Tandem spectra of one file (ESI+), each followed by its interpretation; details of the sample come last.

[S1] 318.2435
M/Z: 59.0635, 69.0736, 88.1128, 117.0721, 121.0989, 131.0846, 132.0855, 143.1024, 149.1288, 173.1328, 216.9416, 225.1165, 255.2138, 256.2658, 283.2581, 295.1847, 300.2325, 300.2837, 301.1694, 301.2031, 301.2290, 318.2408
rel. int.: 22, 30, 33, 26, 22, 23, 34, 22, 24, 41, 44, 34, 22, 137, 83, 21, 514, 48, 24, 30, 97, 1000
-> Composition C20H32NO2+; not identified further. Retention 85 s.
Chance of each structure for C20H31NO2 [M+H]+: 17beta-Hydroxy-4,17-dimethyl-4-azaandrost-5-en-3-one, CN1C(=O)CCC2(C)C1=CCC1C2CCC2(C)C1CCC2(C)O 15%; something else 85%
Fragment ions: 88.1128 C5H14N+; 173.1328 C13H17+ loss of C7H15NO2; 300.2325 C20H30NO+ loss of H2O; 318.2408 precursor

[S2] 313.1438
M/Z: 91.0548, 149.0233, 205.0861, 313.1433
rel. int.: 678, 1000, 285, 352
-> Composition C19H21O4+; not identified further. Class: Benzene and substituted derivatives. Retention 61 s.
Fragment ions: 91.0548 C7H7+; 149.0233 C8H5O3+ loss of C11H16O; 205.0861 C12H13O3+ loss of C7H8O; 313.1433 precursor

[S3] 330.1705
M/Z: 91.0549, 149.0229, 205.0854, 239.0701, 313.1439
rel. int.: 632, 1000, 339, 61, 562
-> Composition C19H24NO4+; not identified further. Retention 61 s.
Fragment ions: 91.0549 C7H7+; 149.0229 C8H5O3+ loss of C11H19NO; 205.0854 C12H13O3+ loss of C7H11NO; 313.1439 C19H21O4+ loss of NH3

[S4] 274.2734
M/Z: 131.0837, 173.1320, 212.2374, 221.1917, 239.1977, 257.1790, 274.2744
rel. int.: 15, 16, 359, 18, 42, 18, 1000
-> Composition C16H36NO2+; not identified further. Retention 48 s.
Fragment ions: 212.2374 C14H30N+ loss of C2H6O2; 274.2744 precursor

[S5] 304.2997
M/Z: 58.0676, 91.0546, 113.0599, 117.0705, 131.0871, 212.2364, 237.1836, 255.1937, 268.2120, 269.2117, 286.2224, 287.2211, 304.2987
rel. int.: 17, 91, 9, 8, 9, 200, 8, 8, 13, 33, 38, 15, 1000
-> Composition C21H38N+; not identified further. Class: Benzene and substituted derivatives. Retention 46 s.
Fragment ions: 91.0546 C7H7+; 117.0705 C9H9+ loss of C12H29N; 212.2364 C14H30N+ loss of C7H8; 304.2987 precursor

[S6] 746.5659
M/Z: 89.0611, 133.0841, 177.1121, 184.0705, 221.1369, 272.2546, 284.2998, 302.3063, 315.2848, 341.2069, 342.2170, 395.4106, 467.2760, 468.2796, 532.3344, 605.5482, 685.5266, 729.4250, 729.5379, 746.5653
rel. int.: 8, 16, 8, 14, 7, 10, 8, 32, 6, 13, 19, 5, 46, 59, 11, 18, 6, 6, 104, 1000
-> Formula C41H77N3O7 ([M+Na]+), rings plus double bonds: 5. No structure assigned. Retention 111 s.
Fragment ions: 302.3063 C18H40NO2+; 532.3344 C27H47N3NaO6+; 729.5379 C41H74N2NaO7+ loss of NH3; 746.5653 precursor

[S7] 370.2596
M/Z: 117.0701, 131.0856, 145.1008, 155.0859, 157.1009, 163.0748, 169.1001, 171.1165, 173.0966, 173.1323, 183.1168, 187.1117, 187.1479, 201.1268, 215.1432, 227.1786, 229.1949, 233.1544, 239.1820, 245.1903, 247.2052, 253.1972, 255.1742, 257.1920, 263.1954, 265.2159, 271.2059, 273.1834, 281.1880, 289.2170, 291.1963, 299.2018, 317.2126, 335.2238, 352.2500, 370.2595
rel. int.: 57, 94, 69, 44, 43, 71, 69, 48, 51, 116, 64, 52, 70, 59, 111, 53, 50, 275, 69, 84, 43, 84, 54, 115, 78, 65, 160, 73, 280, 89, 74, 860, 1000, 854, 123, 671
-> Ion C20H36NO5+, likely [M+NH4]+ of C20H32O5; structure open. Class: Fatty Acyls. Retention 26 s.
Chance of each structure for C20H32O5 [M+NH4]+: Prostaglandin E2, CCCCCC(O)C=CC1C(O)CC(=O)C1CC=CCCCC(=O)O 30%; PGI2, CCCCCC(O)C=CC1C(O)CC2OC(=CCCCC(=O)O)CC21 12%; CCCCCC=CCC1C(=O)CC(O)C1C=CC(O)CCCC(=O)O 5%; CCCCCC1C(O)CC(=O)C1C=CC(O)CC=CCCCC(=O)O 5%; Thromboxane A2, CCCCCC(O)C=CC1OC2CC(O2)C1CC=CCCCC(=O)O 4%; something else 44%
Fragment ions: 117.0701 C9H9+; 131.0856 C10H11+; 145.1008 C11H13+; 155.0859 C12H11+; 157.1009 C12H13+; 163.0748 C10H11O2+; 171.1165 C13H15+ loss of C7H21NO5; 173.0966 C12H13O+ loss of C8H23NO4; 173.1323 C13H17+ loss of C7H19NO5; 183.1168 C14H15+ loss of C6H21NO5; 187.1117 C13H15O+ loss of C7H21NO4; 187.1479 C14H19+ loss of C6H17NO5; 201.1268 C14H17O+ loss of C6H19NO4; 227.1786 C17H23+ loss of C3H13NO5; 229.1949 C17H25+ loss of C3H11NO5; 245.1903 C17H25O+ loss of C3H11NO4; 247.2052 C17H27O+ loss of C3H9NO4; 255.1742 C18H23O+ loss of C2H13NO4; 265.2159 C17H29O2+ loss of C3H7NO3; 271.2059 C19H27O+ loss of CH9NO4; 289.2170 C19H29O2+ loss of CH7NO3; 291.1963 C18H27O3+ loss of C2H9NO2; 299.2018 C20H27O2+ loss of H9NO3; 317.2126 C20H29O3+ loss of 2 H2O + NH3; 335.2238 C20H31O4+ loss of H2O + NH3; 352.2500 C20H34NO4+ loss of H2O; 370.2595 precursor

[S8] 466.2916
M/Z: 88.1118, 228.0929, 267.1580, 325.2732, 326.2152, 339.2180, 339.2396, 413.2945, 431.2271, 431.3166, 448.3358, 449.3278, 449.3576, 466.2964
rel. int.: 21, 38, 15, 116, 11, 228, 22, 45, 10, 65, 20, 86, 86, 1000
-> Lipid: LPE 17:1 (C22H44NO7P, [M+H]+). Retention 82 s.
Fragment ions: 88.1118 C5H14N+; 325.2732 C20H37O3+ loss of C2H8NO4P; 466.2964 precursor

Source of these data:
Organism or sample type: Mus musculus
Material: macrophages
Method: QTOF positive mode
Treatment: BSA (control)
Genotype: wild type
Data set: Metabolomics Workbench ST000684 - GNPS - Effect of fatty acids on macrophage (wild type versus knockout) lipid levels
